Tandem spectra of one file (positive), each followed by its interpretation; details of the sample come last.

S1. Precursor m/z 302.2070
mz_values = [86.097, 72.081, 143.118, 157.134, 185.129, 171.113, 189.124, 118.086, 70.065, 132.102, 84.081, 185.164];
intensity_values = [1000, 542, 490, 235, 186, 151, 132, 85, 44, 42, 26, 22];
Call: C14H28N3O4+; most likely C14H27N3O4 as [M+H]+. No structure assigned. RT 7.7 min.
Assigned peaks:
189.124: C8H17N2O3+ (loss of C6H11NO)
185.129: C9H17N2O2+ (loss of C5H11NO2)
171.113: C8H15N2O2+ (loss of C6H13NO2)
157.134: C8H17N2O+ (loss of C6H11NO3)
143.118: C7H15N2O+ (loss of C7H13NO3)
132.102: C6H14NO2+ (loss of C8H14N2O2)
118.086: C5H12NO2+ (loss of C9H16N2O2)
86.097: C5H12N+
72.081: C4H10N+
70.065: C4H8N+

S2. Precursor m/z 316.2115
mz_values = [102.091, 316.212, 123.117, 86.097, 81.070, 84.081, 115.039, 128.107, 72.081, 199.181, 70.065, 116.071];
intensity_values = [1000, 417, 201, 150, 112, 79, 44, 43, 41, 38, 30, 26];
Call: C16H30NO5+; most likely C16H29NO5 as [M+H]+. No structure assigned. Likely class: Fatty Acyls. RT 7.7 min.
Possible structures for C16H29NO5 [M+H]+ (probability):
COC(=O)CCC(=O)OCCN1C(C)(C)CC(O)CC1(C)C 0.10
CC1(C)CC(OC(=O)CCCC(=O)O)CC(C)(C)N1CCO (in silico) 0.04
COC(=O)CCC(=O)OC1CC(C)(C)N(CCO)C(C)(C)C1 (in silico) 0.04
other 0.82
Assigned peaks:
316.212: C16H30NO5+ (precursor)
128.107: C7H14NO+ (loss of C9H16O4)
123.117: C9H15+ (loss of C7H15NO5)
115.039: C5H7O3+
102.091: C5H12NO+
86.097: C5H12N+
84.081: C5H10N+
81.070: C6H9+
72.081: C4H10N+

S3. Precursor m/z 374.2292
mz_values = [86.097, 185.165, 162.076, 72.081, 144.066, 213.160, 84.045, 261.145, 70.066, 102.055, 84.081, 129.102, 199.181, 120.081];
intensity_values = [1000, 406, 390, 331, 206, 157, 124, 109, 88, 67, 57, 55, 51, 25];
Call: C17H32N3O6+; most likely C17H31N3O6 as [M+H]+. No structure assigned. RT 7.7 min.
Assigned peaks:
261.145: C11H21N2O5+ (loss of C6H11NO)
213.160: C11H21N2O2+ (loss of C6H11NO4)
199.181: C11H23N2O+ (loss of C6H9NO5)
185.165: C10H21N2O+ (loss of C7H11NO5)
162.076: C6H12NO4+
144.066: C6H10NO3+
129.102: C6H13N2O+
102.055: C4H8NO2+
86.097: C5H12N+
84.081: C5H10N+
84.045: C4H6NO+
72.081: C4H10N+
70.066: C4H8N+

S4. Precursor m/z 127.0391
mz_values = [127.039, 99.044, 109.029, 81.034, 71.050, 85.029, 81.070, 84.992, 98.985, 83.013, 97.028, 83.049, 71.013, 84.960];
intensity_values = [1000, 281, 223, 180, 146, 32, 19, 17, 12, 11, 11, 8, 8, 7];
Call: Ion formula C6H7O3+; adduct and structure open. RT 7.7 min.
Assigned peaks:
127.039: C6H7O3+ (precursor)
109.029: C6H5O2+ (loss of H2O)
99.044: C5H7O2+ (loss of CO)
85.029: C4H5O2+ (loss of C2H2O)
84.992: C3HO3+ (loss of C3H6)
83.013: C4H3O2+ (loss of C2H4O)
81.034: C5H5O+ (loss of CH2O2)
71.050: C4H7O+ (loss of C2O2)

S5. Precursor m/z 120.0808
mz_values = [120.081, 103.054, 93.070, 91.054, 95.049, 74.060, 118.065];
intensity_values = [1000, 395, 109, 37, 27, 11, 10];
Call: Ion formula C8H10N+; adduct and structure open. May be an in-source fragment. RT 7.7 min.
Assigned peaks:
120.081: C8H10N+ (precursor)
103.054: C8H7+ (loss of NH3)
93.070: C7H9+ (loss of HCN)
91.054: C7H7+ (loss of CH3N)

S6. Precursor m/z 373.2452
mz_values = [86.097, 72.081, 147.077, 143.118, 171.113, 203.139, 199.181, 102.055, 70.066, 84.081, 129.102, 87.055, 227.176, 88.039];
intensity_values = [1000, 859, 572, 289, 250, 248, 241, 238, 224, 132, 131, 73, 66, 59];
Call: C17H33N4O5+; most likely C17H32N4O5 as [M+H]+. No structure assigned. Likely class: Polypeptides. RT 7.7 min.
Assigned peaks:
227.176: C12H23N2O2+ (loss of C5H10N2O3)
203.139: C9H19N2O3+ (loss of C8H14N2O2)
199.181: C11H23N2O+ (loss of C6H10N2O4)
171.113: C8H15N2O2+
147.077: C5H11N2O3+
143.118: C7H15N2O+
129.102: C6H13N2O+
102.055: C4H8NO2+
88.039: C3H6NO2+
87.055: C3H7N2O+
86.097: C5H12N+
84.081: C5H10N+
72.081: C4H10N+
70.066: C4H8N+

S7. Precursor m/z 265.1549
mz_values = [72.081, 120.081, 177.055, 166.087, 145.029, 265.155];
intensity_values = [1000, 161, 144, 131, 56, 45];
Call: [M+H]+ of C14H20N2O3: Feruloylputrescine, COc1cc(C=CC(=O)NCCCCN)ccc1O. Likely class: Cinnamic acids and derivatives. RT 7.8 min.
Possible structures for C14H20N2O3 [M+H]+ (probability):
Feruloylputrescine, COc1cc(C=CC(=O)NCCCCN)ccc1O 0.91
other 0.09
Assigned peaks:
265.155: C14H21N2O3+ (precursor)
177.055: C10H9O3+ feruloyl acylium
166.087: C9H12NO2+ (loss of C5H9NO)
145.029: C9H5O2+ (loss of C5H16N2O)
120.081: C8H10N+ (loss of C6H11NO3)
72.081: C4H10N+ (*CCCCN)

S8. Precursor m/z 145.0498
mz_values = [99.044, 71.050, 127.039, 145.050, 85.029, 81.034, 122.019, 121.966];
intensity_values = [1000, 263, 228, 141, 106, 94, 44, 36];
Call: Ion formula C6H9O4+; adduct and structure open. RT 7.8 min.
Assigned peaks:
145.050: C6H9O4+ (precursor)
127.039: C6H7O3+ (loss of H2O)
99.044: C5H7O2+ (loss of CH2O2)
85.029: C4H5O2+ (loss of C2H4O2)
81.034: C5H5O+ (loss of CH2O2 + H2O)
71.050: C4H7O+ (loss of C2H2O3)

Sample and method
Sample origin: Solanum lycopersicum
Instrument: Q Exactive
Method: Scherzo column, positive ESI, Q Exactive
Extract: methanol-water (1:1)
Material: Mesocarp
Dataset: Tomato Endophyte Positive Mode
Tags: Tomato, Endophyte
MassIVE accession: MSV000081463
